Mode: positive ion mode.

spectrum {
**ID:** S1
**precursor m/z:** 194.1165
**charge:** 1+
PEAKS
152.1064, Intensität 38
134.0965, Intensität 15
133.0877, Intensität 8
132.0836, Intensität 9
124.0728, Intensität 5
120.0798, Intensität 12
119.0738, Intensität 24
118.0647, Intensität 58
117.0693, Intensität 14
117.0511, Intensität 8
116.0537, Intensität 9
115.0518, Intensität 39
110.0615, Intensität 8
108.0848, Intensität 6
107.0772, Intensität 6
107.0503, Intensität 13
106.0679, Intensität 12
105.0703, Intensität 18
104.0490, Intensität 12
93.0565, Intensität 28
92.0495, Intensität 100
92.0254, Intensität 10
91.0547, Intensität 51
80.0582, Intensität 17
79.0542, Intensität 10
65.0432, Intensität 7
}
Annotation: Likely formula C11H15NO2 ([M+H]+, ion C11H16NO2+). (p = 0.91). Observed at 5.1 min.
Annotated peaks: 152.1064 C9H14NO+ (C2H2O lost); 134.0965 C9H12N+ (C2H4O2 lost); 120.0798 C8H10N+ (C3H6O2 lost); 118.0647 C8H8N+ (C3H8O2 lost); 117.0693 C9H9+ (C2H7NO2 lost); 105.0703 C8H9+ (C3H7NO2 lost); 104.0490 C7H6N+ (C4H10O2 lost); 93.0565 C6H7N+•; 92.0495 C6H6N+ (C5H10O2 lost); 92.0254 C6H4O+•; 91.0547 C7H7+ (C4H9NO2 lost); 79.0542 C6H7+ (C5H9NO2 lost)
Structure candidates for C11H15NO2 [M+H]+, most likely first: fusaric acid methyl ester, CCCCc1ccc(C(=O)OC)nc1, p=0.34; not listed, p=0.66

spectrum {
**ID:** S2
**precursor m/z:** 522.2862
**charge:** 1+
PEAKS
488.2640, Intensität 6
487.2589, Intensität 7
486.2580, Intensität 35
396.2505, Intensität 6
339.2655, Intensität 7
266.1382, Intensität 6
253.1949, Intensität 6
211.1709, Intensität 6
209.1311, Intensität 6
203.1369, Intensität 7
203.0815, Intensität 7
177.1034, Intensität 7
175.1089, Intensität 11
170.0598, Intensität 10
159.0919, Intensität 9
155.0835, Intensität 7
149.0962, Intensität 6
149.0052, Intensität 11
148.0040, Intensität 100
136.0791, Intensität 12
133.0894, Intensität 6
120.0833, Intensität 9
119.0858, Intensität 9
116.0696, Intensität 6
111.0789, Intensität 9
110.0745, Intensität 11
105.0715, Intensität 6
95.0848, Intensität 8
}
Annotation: Composition C26H45NNaO6S+; not identified further. (p = 0.97). Observed at 5.0 min.
Annotated peaks: 266.1382 C14H20NO4+; 209.1311 C16H17+; 175.1089 C10H16NaO+; 149.0962 C10H13O+; 148.0040 C2H7NNaO3S+; 136.0791 C5H14NOS+; 120.0833 C5H14NS+; 119.0858 C9H11+; 116.0696 C5H10NO2+; 95.0848 C7H11+
Structure candidates for C26H45NO6S [M+Na]+, most likely first: Taurodeoxycholic acid, CC(CCC(=O)NCCS(=O)(=O)O)C1CCC2C3CCC4CC(O)CCC4(C)C3CC(O)C12C, p=0.07; Taurochenodeoxycholic acid, CC(CCC(=O)NCCS(=O)(=O)O)C1CCC2C3C(O)CC4CC(O)CCC4(C)C3CCC12C, p=0.03; not listed, p=0.90

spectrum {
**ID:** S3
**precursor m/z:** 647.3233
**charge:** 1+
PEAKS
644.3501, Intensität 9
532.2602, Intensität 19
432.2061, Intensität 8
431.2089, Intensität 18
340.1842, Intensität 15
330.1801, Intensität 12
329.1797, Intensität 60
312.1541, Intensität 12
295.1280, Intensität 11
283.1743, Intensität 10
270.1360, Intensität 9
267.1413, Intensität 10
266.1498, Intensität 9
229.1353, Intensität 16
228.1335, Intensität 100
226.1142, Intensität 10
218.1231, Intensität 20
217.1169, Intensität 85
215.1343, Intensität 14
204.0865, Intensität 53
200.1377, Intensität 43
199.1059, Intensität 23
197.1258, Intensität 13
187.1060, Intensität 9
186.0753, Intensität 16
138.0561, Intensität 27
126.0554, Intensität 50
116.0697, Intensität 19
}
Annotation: Likely formula C27H46N6O12 ([M+H]+, ion C27H47N6O12+). (p = 0.96). Observed at 2.8 min.
Annotated peaks: 532.2602 C22H38N5O10+ (C5H9NO2 lost); 312.1541 C14H22N3O5+; 267.1413 C7H19N6O5+; 266.1498 C13H20N3O3+; 228.1335 C10H18N3O3+; 226.1142 C5H16N5O5+; 217.1169 C9H17N2O4+; 199.1059 C7H13N5O2+•; 197.1258 C8H15N5O+•; 186.0753 C8H12NO4+; 126.0554 C6H8NO2+; 116.0697 C5H10NO2+
Structure candidates for C27H46N6O12 [M+H]+, most likely first: CC(=O)NC1C(NC(=O)CC(N)C(=O)NC(CC(C)C)C(=O)NC(C(=O)N2CCCC2C(=O)O)C(C)O)OC(CO)C(O)C1O (in silico), p=0.14; not listed, p=0.86

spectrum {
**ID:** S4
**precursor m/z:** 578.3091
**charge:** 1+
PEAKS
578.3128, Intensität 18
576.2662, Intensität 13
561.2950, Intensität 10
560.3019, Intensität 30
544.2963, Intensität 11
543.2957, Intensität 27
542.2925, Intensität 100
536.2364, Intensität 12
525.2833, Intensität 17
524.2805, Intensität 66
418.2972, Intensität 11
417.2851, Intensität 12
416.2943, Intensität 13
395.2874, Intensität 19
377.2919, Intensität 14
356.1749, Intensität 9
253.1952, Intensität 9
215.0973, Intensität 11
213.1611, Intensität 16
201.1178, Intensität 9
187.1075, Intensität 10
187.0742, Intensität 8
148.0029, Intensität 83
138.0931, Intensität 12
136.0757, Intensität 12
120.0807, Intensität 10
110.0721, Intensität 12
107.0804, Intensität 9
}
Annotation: Likely formula C29H49NO7S ([M+Na]+, ion C29H49NNaO7S+). (p = 0.94). Observed at 4.8 min.
Annotated peaks: 578.3128 C29H49NNaO7S+ precursor; 560.3019 C29H47NNaO6S+ (H2O lost); 418.2972 C22H44NO4S+ (C7H5NaO3 lost); 417.2851 C22H41O7+ (C7H8NNaS lost); 416.2943 C24H43NNaOS+ (C5H6O6 lost); 377.2919 C23H39NO3+•; 187.0742 C12H11O2+; 136.0757 C8H10NO+; 120.0807 C8H10N+
Structure candidates for C29H49NO7S [M+Na]+, most likely first: CC(=CCCC(C)C1CCC2C3C(O)CC4CC(O)CCC4(C)C3CC(O)C12C)C(=O)NCCS(=O)(=O)O (in silico), p=0.14; not listed, p=0.86

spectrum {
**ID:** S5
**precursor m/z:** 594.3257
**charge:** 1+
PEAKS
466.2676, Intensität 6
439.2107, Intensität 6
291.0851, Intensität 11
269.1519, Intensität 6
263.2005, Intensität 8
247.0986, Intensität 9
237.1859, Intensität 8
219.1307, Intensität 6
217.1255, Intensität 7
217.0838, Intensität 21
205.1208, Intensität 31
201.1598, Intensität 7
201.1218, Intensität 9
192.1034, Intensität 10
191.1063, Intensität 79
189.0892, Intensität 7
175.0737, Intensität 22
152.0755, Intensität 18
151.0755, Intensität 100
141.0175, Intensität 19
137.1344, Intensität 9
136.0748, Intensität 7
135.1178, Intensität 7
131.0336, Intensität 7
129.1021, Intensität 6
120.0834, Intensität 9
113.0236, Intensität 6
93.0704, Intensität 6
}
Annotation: Likely formula C31H44O10 ([M+NH4]+, ion C31H48NO10+). (p = 0.92). Observed at 6.0 min.
Annotated peaks: 291.0851 C15H15O6+; 269.1519 C18H21O2+; 263.2005 C17H27O2+; 205.1208 C13H17O2+; 191.1063 C12H15O2+; 151.0755 C9H11O2+; 141.0175 C6H5O4+; 131.0336 C5H7O4+; 113.0236 C5H5O3+; 93.0704 C7H9+

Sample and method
Sample origin: Mus musculus
Instrument: maXis
Study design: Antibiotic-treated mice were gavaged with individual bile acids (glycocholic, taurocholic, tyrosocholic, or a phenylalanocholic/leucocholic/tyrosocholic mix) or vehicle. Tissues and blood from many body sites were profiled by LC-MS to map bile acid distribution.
Sample metadata: background: antibiotic treated (ampicillin, vancomycin, neomycin, metronidazole); treatment: gavage of Taurocholic acid; material: ileum; method: C18 reverse phase, ESI positive, maXis Impact HD; health: healthy; extract: methanol-water (7:3)
Dataset: Antibiotic Mice All Tissue
